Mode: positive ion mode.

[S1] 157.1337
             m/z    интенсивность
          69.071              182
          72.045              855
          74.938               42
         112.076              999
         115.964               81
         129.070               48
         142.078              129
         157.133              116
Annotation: C8H17N2O+; most likely C8H16N2O as [M+H]+. No structure assigned. (p = 0.96). Observed at 4.6 min.
Ranked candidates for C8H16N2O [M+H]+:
43% N,N-dimethylpiperidine-1-carboxamide, CN(C)C(=O)N1CCCCC1
57% not listed
Assigned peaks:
69.071 = C5H9+
72.045 = C3H6NO+
112.076 = C6H10NO+
157.133 = C8H17N2O+ (precursor)

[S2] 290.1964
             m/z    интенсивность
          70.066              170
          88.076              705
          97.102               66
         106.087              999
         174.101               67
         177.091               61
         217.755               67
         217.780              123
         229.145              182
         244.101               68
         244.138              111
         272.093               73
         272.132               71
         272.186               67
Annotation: C14H28NO5+; most likely C14H27NO5 as [M+H]+. No structure assigned. (p = 0.94). Observed at 4.7 min.
Ranked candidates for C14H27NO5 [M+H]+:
11% O=C(O)CCCCCCCCC(=O)OCCNCCO (in silico)
89% not listed
Assigned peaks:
70.066 = C4H8N+
88.076 = C4H10NO+
97.102 = C7H13+
106.087 = C4H12NO2+
177.091 = C11H13O2+
229.145 = C12H21O4+
272.186 = C14H26NO4+

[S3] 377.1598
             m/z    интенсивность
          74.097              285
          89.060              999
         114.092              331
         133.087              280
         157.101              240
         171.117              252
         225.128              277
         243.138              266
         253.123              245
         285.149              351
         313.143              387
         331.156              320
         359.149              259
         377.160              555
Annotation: C20H25O7+; most likely C20H24O7 as [M+H]+. No structure assigned. (p = 0.91). Observed at 5.1 min.
Assigned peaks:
89.060 = C4H9O2+
133.087 = C6H13O3+
157.101 = C12H13+
171.117 = C13H15+
225.128 = C16H17O+
243.138 = C16H19O2+
253.123 = C17H17O2+
285.149 = C18H21O3+
331.156 = C19H23O5+
359.149 = C20H23O6+
377.160 = C20H25O7+ (precursor)

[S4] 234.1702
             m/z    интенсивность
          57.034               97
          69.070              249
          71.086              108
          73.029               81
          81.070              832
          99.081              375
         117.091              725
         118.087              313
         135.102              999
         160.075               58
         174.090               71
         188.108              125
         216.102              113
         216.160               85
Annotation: The ion is C11H24NO4+. (p = 1.00). Observed at 4.8 min.
Assigned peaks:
57.034 = C3H5O+
69.070 = C5H9+
71.086 = C5H11+
73.029 = C3H5O2+
81.070 = C6H9+
99.081 = C6H11O+
117.091 = C6H13O2+
118.087 = C5H12NO2+
135.102 = C6H15O3+
216.160 = C11H22NO3+

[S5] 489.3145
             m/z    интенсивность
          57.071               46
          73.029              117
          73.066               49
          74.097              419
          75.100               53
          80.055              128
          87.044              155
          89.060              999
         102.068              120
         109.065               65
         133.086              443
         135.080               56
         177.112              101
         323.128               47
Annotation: C22H46N2NaO8+; most likely C11H23NO4 as [2M+Na]+. No structure assigned. Class: Carboxylic acids and derivatives. This ion alone may not settle the call. (p = 0.91). Observed at 4.9 min.
Assigned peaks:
57.071 = C4H9+
73.029 = C3H5O2+
73.066 = C4H9O+
74.097 = C4H12N+
87.044 = C4H7O2+
89.060 = C4H9O2+
109.065 = C7H9O+
133.086 = C6H13O3+
135.080 = C9H11O+
177.112 = C8H17O4+

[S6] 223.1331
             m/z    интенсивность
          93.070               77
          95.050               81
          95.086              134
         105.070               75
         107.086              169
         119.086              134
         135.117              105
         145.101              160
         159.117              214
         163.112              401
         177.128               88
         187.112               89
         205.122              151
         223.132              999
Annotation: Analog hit: Walleminone | C=C1CC(O)C(O)C(C)C(=O)CC2C1CC2(C)C | [M+H]+ | delta -30.0470 | -C2H6. So [M+H]+ of C13H18O3. The scaffold is a hypothesis. Observed at 4.8 min.
Assigned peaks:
93.070 = C7H9+
95.050 = C6H7O+
95.086 = C7H11+
105.070 = C8H9+
107.086 = C8H11+
119.086 = C9H11+
135.117 = C10H15+
145.101 = C11H13+
159.117 = C12H15+
163.112 = C11H15O+
187.112 = C13H15O+
205.122 = C13H17O2+
223.132 = C13H19O3+ (precursor)

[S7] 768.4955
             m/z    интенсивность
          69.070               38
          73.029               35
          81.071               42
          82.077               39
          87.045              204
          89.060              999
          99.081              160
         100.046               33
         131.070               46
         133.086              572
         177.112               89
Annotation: C34H74NO17+; most likely C34H70O17 as [M+NH4]+. No structure assigned. Class: Organooxygen compounds. (p = 0.91). Observed at 5.2 min.
Ranked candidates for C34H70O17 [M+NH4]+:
7% CCC(CO)(COCCOCCOCCOCCOCCOCCOCCO)COCCOCCOCCOCCOCCOCCOCCO (in silico)
4% CCC(COCCOCCOCCOCCO)(COCCOCCOCCOCCOCCO)COCCOCCOCCOCCOCCO (in silico)
89% not listed
Assigned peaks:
81.071 = C6H9+
87.045 = C4H7O2+
89.060 = C4H9O2+
99.081 = C6H11O+
131.070 = C6H11O3+
133.086 = C6H13O3+

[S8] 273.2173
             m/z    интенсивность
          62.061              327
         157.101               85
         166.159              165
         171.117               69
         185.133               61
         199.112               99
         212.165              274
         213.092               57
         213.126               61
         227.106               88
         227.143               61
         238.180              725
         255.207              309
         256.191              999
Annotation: C14H29N2O3+; most likely C14H28N2O3 as [M+H]+. No structure assigned. (p = 0.95). Observed at 4.7 min.
Ranked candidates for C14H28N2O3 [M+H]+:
29% N'-(2-hydroxyethyl)dodecanediamide, NC(=O)CCCCCCCCCCC(=O)NCCO
71% not listed
Assigned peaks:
62.061 = C2H8NO+
166.159 = C11H20N+
212.165 = C12H22NO2+
238.180 = C14H24NO2+
255.207 = C14H27N2O2+
256.191 = C14H26NO3+

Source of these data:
Source given for the study: environmental samples
Instrument: Q Exactive HF
Preparation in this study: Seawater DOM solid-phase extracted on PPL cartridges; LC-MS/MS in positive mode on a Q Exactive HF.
Sample metadata: extract: PPL solid-phase extraction; setting: incubation experiment E1; material: seawater dissolved organic matter; method: LC-MS/MS positive mode, Q Exactive HF
Project: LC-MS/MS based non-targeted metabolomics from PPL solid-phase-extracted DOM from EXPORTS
